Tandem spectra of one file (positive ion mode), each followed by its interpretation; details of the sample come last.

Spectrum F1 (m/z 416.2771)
(74.097 1000) / (57.071 293) = C4H9+ / (243.099 174) / (143.011 161) = C2H8O5P+ / (101.096 150) = C6H13O+ / (55.055 110) = C4H7+ / (83.086 108) = C6H11+ / (219.771 105) / (97.101 84) = C7H13+ / (98.985 81) = H4O4P+ / (343.190 67) = C14H32O7P+ loss of C4H11N / (81.070 65) = C6H9+ / (125.096 56) = C8H13O+ / (126.100 46) / (344.212 41) / (190.114 36) / (89.060 35)
Annotation?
Composition C18H43NO7P+; not identified further. Likely class: Organic phosphoric acids and derivatives. Retention time: 446 s.

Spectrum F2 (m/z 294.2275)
(89.060 1000) = C4H9O2+ / (57.071 341) = C4H9+ / (171.138 166) / (55.055 142) = C4H7+ / (101.096 129) = C6H13O+ / (73.065 115) = C4H9O+ / (145.122 89) = C8H17O2+ / (87.044 63) = C4H7O2+ / (142.951 60) / (107.086 58) = C8H11+ / (114.010 57) / (227.032 56) / (111.946 53)
Annotation?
Composition C14H32NO5+; not identified further. Retention time: 472 s.
Ranked candidates: 1-[2-[2-[2-(2-ethenoxyethoxy)ethoxy]ethoxy]ethoxy]butane, C=COCCOCCOCCOCCOCCCC as [M+NH4]+: 0.48; 2-[2-[2-[2-(2-butoxyethoxy)ethoxy]ethoxy]ethoxy]ethanamine, CCCCOCCOCCOCCOCCOCCN as [M+H]+: 0.06; none of these: 0.46

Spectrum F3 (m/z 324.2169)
(88.076 1000) = C4H10NO+ / (324.217 544) = C18H30NO4+ (precursor) / (195.138 256) = C12H19O2+ / (278.212 228) = C17H28NO2+ loss of CH2O2 / (306.206 218) = C18H28NO3+ loss of H2O / (250.144 169) = C14H20NO3+ loss of C4H10O / (114.055 162) = C5H8NO2+ / (149.133 132) = C11H17+ / (135.081 118) = C9H11O+ / (109.101 85) = C8H13+ / (57.071 71) = C4H9+ / (151.148 60) = C11H19+ / (177.128 51) = C12H17O+ / (167.143 47) = C11H19O+ / (139.076 45) = C8H11O2+ / (222.149 44) = C13H20NO2+ / (217.198 35) / (70.029 34) / (191.143 29) / (163.075 28) / (107.085 27) / (95.086 27) / (125.096 24) / (268.154 24) / (86.061 20) / (74.097 19) / (137.096 18) / (193.159 18)
Best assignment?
Composition C18H30NO4+; not identified further. Retention time: 464 s.

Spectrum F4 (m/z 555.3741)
(59.050 1000) = C3H7O+ / (131.070 426) = C6H11O3+ / (103.076 156) = C5H11O2+ / (220.173 106) / (117.091 68) = C6H13O2+ / (57.034 49) = C3H5O+ / (129.128 41) = C8H17O+ / (74.097 37) / (66.028 31) / (500.307 30) / (55.055 26) / (51.978 26)
Best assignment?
Composition C27H55O11+; not identified further. Retention time: 468 s.

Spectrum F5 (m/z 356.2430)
(74.097 1000) = C4H12N+ / (57.071 128) = C4H9+ / (81.071 78) = C6H9+ / (303.344 71) / (133.101 63) = C10H13+ / (249.226 60) / (308.347 56) / (182.840 54) / (351.772 54) / (81.012 50)
What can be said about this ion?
Composition C19H34NO5+; not identified further. Retention time: 432 s.

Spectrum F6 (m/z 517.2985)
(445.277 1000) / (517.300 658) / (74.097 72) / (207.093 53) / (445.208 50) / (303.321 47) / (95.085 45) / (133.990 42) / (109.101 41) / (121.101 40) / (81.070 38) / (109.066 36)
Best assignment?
No confident match or formula. Retention time: 441 s.

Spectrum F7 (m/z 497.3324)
(59.050 1000) = C3H7O+ / (131.070 389) = C6H11O3+ / (103.076 171) = C5H11O2+ / (74.097 62) / (218.937 58) / (117.091 53) = C6H13O2+ / (117.055 41) = C5H9O3+ / (218.911 37) / (303.340 25) / (57.034 24) / (73.065 24) / (322.072 23) / (261.905 19) / (85.065 19) / (56.929 18)
What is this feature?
Composition C24H49O10+; not identified further. Retention time: 429 s.

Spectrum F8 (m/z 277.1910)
(100.040 1000) = C4H6NO2+ / (184.133 727) = C10H18NO2+ loss of C6H7N / (217.199 350) / (176.071 169) = C10H10NO2+ / (85.102 140) = C6H13+ / (199.087 108) / (175.111 97) = C12H15O+ / (121.101 95) = C9H13+ / (95.086 89) = C7H11+ / (105.070 89) = C8H9+ / (81.070 88) = C6H9+ / (69.070 88) = C5H9+ / (57.071 82) = C4H9+ / (259.170 77) / (157.102 77) = C12H13+ / (93.070 76) = C7H9+ / (231.175 76) / (123.117 76) = C9H15+ / (217.122 73) = C14H17O2+ loss of C2H8N2 / (261.303 71) / (123.081 69) = C8H11O+ / (185.132 69) = C14H17+ loss of C2H8N2O2 / (145.100 68) / (189.128 67) = C13H17O+ loss of C3H8N2O / (107.086 64) = C8H11+ / (259.134 61) / (217.159 60) = C15H21O+ loss of CH4N2O / (125.096 60) = C8H13O+
What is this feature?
Ion C16H25N2O2+, likely [M+H]+ of C16H24N2O2; structure open. Likely class: Benzene and substituted derivatives. Retention time: 454 s.
Ranked candidates for C16H24N2O2 [M+H]+: N-hexyl-N'-phenylbutanediamide, CCCCCCNC(=O)CCC(=O)Nc1ccccc1: 0.33; none of these: 0.67

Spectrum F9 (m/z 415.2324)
(125.096 1000) = C8H13O+ / (97.102 929) = C7H13+ / (189.112 499) = C9H17O4+ / (83.086 403) = C6H11+ / (55.055 332) = C4H7+ / (415.229 246) = C21H35O8+ (precursor) / (107.086 245) = C8H11+ / (227.128 153) = C12H19O4+ / (67.055 119) = C5H7+ / (79.055 109) = C6H7+ / (69.034 98) = C4H5O+ / (81.070 97) = C6H9+ / (135.081 83) = C9H11O+ / (69.071 77) = C5H9+ / (93.071 61) = C7H9+ / (343.209 57) / (397.217 54) / (153.091 53) = C9H13O2+ / (143.106 48) = C8H15O2+ / (171.101 42) = C9H15O3+ / (83.049 34) / (55.018 29) / (111.081 28) / (109.101 19) / (85.065 18) / (101.096 18) / (119.086 17) / (57.034 16)
Best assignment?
Composition C21H35O8+; not identified further. Retention time: 447 s.

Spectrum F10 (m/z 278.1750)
(193.122 1000) = C12H17O2+ loss of C4H7NO / (86.060 196) = C4H8NO+ / (112.076 141) = C6H10NO+ / (57.071 130) = C4H9+ / (278.176 50) = C16H24NO3+ (precursor) / (193.143 42) / (107.086 31) / (83.871 27) / (55.016 26)
Annotation?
Ion C16H24NO3+, likely [M+H]+ of C16H23NO3; structure open. Retention time: 460 s.

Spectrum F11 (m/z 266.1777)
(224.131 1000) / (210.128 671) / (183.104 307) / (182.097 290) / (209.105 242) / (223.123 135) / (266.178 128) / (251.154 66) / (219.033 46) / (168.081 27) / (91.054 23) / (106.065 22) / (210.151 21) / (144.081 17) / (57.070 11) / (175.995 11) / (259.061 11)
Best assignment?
No confident match or formula. Retention time: 440 s.

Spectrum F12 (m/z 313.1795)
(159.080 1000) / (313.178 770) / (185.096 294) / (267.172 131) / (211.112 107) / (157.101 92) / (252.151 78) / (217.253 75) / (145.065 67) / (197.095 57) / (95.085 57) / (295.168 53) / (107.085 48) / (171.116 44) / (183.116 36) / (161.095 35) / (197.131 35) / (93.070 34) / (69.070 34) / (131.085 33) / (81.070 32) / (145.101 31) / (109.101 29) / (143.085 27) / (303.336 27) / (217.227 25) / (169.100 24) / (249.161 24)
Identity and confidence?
Not annotated. Retention time: 445 s.

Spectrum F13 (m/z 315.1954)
(315.196 1000) = C20H27O3+ (precursor) / (269.190 721) = C19H25O+ loss of CH2O2 / (213.127 337) = C15H17O+ / (251.180 305) = C19H23+ loss of CH2O2 + H2O / (297.185 276) = C20H25O2+ loss of H2O / (161.096 238) = C11H13O+ / (287.201 157) / (107.086 155) = C8H11+ / (121.101 152) = C9H13+ / (95.086 139) = C7H11+ / (145.101 128) = C11H13+ / (241.195 127) = C18H25+ loss of C2H2O3 / (147.080 126) = C10H11O+ / (171.116 124) = C13H15+ / (185.132 120) = C14H17+ / (211.149 119) = C16H19+ / (209.133 115) = C16H17+ / (259.133 113) = C16H19O3+ loss of C4H8 / (149.096 110) = C10H13O+ / (93.070 109) = C7H9+ / (159.117 109) = C12H15+ / (105.070 108) = C8H9+ / (133.101 108) = C10H13+ / (227.143 103) = C16H19O+ loss of C4H8O2 / (131.086 102) = C10H11+ / (254.166 100) / (199.112 98) = C14H15O+ / (119.086 90) = C9H11+
What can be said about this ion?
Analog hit: 7-hydroxy-1,4a-dimethyl-9-oxo-7-propan-2-yl-2,3,4,4b,5,6,10,10a-octahydrophenanthrene-1-carboxylic acid | CC(C)C1(O)C=C2C(=O)CC3C(C)(C(=O)O)CCCC3(C)C2CC1 | [M+H-H2O]+ | delta -2.0157 | -H2. 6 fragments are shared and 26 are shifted. Ion formula C20H27O3+. The formula is firmer than the structure. Retention time: 457 s.

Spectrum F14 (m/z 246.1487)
(86.060 1000) = C4H8NO+ / (98.060 714) = C5H8NO+ / (161.096 690) = C11H13O+ loss of C4H7NO / (55.019 203) = C3H3O+ / (246.149 135) = C15H20NO2+ (precursor) / (70.066 62) = C4H8N+ / (133.065 40) / (143.085 22) / (69.034 14) / (146.154 12) / (147.157 11)
What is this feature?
Ion C15H20NO2+, likely [M+H]+ of C15H19NO2; structure open. Likely class: Organooxygen compounds. Retention time: 421 s.

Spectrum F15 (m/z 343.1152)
(343.114 1000) = C17H20NaO6+ (precursor) / (229.047 253) = C11H10NaO4+ / (119.085 55) = C9H11+ / (325.217 51) / (107.085 47) = C8H11+ / (171.116 39) = C13H15+ / (297.184 38) / (91.054 35) = C7H7+ / (121.101 35) = C9H13+ / (169.101 34) = C13H13+ / (255.134 31) / (95.086 30) = C7H11+ / (279.137 29) / (203.105 29) = C11H16NaO2+ / (325.141 29) / (308.295 27) / (156.850 26) / (157.103 25) / (53.963 25) / (225.164 25) / (81.083 24) / (67.055 24) = C5H7+ / (105.069 23) = C8H9+ / (149.039 22)
What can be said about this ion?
Composition C17H20NaO6+; not identified further. Retention time: 455 s.
Ranked candidates for C17H20O6 [M+Na]+: COc1c(C)c2c(c(O)c1CC=CCCCC(=O)O)C(=O)OC2: 0.13; mycophenolic acid, COc1c(C)c2c(c(O)c1CC=C(C)CCC(=O)O)C(=O)OC2: 0.13; CC(=CCc1c(O)c2c(c(C)c1CO)COC2=O)CCC(=O)O: 0.06; COc1c(C)c2c(c(O)c1CC=C(C)CCC(=O)O)CC(=O)O2: 0.06; COc1c(C)c2c(c(O)c1CC=CCC(C)C(=O)O)C(=O)OC2: 0.05; none of these: 0.57

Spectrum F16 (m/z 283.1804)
(224.131 1000) = C15H16N2+• / (266.177 905) = C18H22N2+• / (210.128 703) = C15H16N+ loss of C3H7NO / (209.107 129) = C14H13N2+ loss of C4H10O / (183.103 122) / (182.096 113) = C13H12N+ / (185.084 85) / (145.101 69) = C11H13+ / (268.978 65) / (209.123 56) / (223.123 54) = C15H15N2+ loss of C3H8O / (251.155 48) = C17H19N2+ loss of CH4O / (218.984 44) / (157.101 27) / (171.117 26) / (265.169 25) / (181.101 24) / (195.117 24) / (223.148 23) / (185.133 21) / (81.071 21) / (210.151 21) / (109.102 20) / (131.086 20) / (95.086 19) / (143.086 19) / (169.101 18) / (106.065 18)
Best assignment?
Ion C18H23N2O+, likely [M+H]+ of C18H22N2O; structure open. Retention time: 441 s.
Ranked candidates for C18H22N2O [M+H]+: C=C1c2[nH]c3ccccc3c2C2C(CC)C1CC[N+]2(C)[O-]: 0.14; none of these: 0.86

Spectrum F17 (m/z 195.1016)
(149.096 1000) = C10H13O+ loss of CH2O2 / (177.091 459) = C11H13O2+ loss of H2O / (195.101 245) = C11H15O3+ (precursor) / (119.086 196) = C9H11+ loss of C2H4O3 / (135.080 142) = C9H11O+ loss of C2H4O2 / (91.055 111) = C7H7+ / (117.071 95) = C9H9+ loss of C2H6O3 / (107.086 90) = C8H11+ loss of C3H4O3 / (134.073 64) / (93.070 58) = C7H9+ / (159.081 58) = C11H11O+ loss of 2 H2O / (138.066 55) / (121.065 55) = C8H9O+ loss of C3H6O2 / (167.106 54) = C10H15O2+ loss of CO / (135.117 48) / (162.068 45) / (163.075 45) = C10H11O2+ loss of CH4O / (89.060 40) / (121.101 37) / (149.133 35) / (180.094 33) / (109.065 31) / (81.070 30) / (145.065 30) / (167.085 29) / (95.086 28) / (137.059 27) / (105.071 26)
What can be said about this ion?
Ion C11H15O3+, likely [M+H]+ of C11H14O3; structure open. Retention time: 447 s.

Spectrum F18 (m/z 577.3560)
(505.338 1000) = C26H49O9+ loss of CH5NaO2 / (577.356 878) = C27H54NaO11+ (precursor) / (74.097 106) / (447.293 102) = C21H44NaO8+ / (221.956 90) / (249.209 41) / (466.989 38)
Annotation?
Ion C27H54NaO11+, likely [M+Na]+ of C27H54O11; structure open. This ion alone may not settle the call. Retention time: 467 s.

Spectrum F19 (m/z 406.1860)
(74.097 1000) / (193.086 855) = C11H13O3+ / (135.080 100) = C9H11O+ / (57.070 100) = C4H9+ / (52.901 40)
Best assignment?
Composition C21H28NO7+; not identified further. Retention time: 471 s.

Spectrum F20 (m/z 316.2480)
(88.040 1000) = C3H6NO2+ / (316.248 898) = C17H34NO4+ (precursor) / (57.071 821) = C4H9+ / (71.086 500) = C5H11+ / (85.102 256) = C6H13+ / (102.055 251) = C4H8NO2+ / (270.243 239) = C16H32NO2+ loss of CH2O2 / (256.227 145) / (60.045 108) = C2H6NO+ / (84.045 101) = C4H6NO+ / (116.034 71) = C4H6NO3+ / (230.118 65) / (69.070 64) = C5H9+ / (111.116 57) = C8H15+ / (134.044 56) = C4H8NO4+ / (83.086 55) = C6H11+ / (236.786 51)
What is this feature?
Composition C17H34NO4+; not identified further. Likely class: Carboxylic acids and derivatives. Retention time: 462 s.

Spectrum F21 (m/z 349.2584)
(57.034 1000) = C3H5O+ / (59.050 326) = C3H7O+ / (95.086 163) = C7H11+ / (81.070 151) = C6H9+ / (99.081 125) = C6H11O+ / (285.185 117) / (107.086 117) = C8H11+ / (69.071 110) = C5H9+ / (121.101 87) = C9H13+ / (313.180 85) / (109.101 82) = C8H13+ / (109.065 76) = C7H9O+ / (103.039 75) = C4H7O3+ / (331.193 70) / (105.070 70) = C8H9+ / (137.096 68) = C9H13O+ / (159.118 64) = C12H15+ / (161.096 63) = C11H13O+ / (145.102 63) = C11H13+ / (115.075 61) = C6H11O2+ / (201.091 61) / (87.045 61) = C4H7O2+ / (199.113 59) / (79.055 57) = C6H7+ / (123.081 56) = C8H11O+ / (93.070 55) = C7H9+ / (97.065 54) = C6H9O+ / (239.180 52)
What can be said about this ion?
Composition C18H37O6+; not identified further. Retention time: 451 s.

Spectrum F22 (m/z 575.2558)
(440.223 1000) / (250.103 849) = C17H13FN+ / (292.149 411) = C20H19FN+ / (276.118 268) = C19H15FN+ / (422.212 155) / (380.164 147) / (362.153 123) = C20H23FO5+• / (466.204 98) / (294.164 69) / (74.097 66) / (262.103 66) = C18H13FN+ / (440.157 66) / (59.050 53) / (320.141 49) / (238.102 46) = C16H13FN+ / (280.148 44) / (318.165 43) = C22H21FN+ / (249.094 42) / (227.092 36) / (402.723 33)
Best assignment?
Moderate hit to para-Hydroxyatorvastatin, CC(C)c1c(C(=O)Nc2ccc(O)cc2)c(-c2ccccc2)c(-c2ccc(F)cc2)n1CCC(O)CC(O)CC(=O)O; C33H35FN2O6 as [M+H]+. The formula is firmer than the structure. Alternative with the same formula: ortho-Hydroxyatorvastatin (CC(C)c1c(C(=O)Nc2ccccc2O)c(-c2ccccc2)c(-c2ccc(F)cc2)n1CCC(O)CC(O)CC(=O)O). Retention time: 464 s.

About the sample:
Source given for the study: environmental samples
Acquired on: Q Exactive HF
Preparation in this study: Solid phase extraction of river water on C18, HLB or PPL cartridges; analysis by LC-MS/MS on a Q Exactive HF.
Material: river water dissolved organic matter
Extract: HLB solid phase extraction
Project: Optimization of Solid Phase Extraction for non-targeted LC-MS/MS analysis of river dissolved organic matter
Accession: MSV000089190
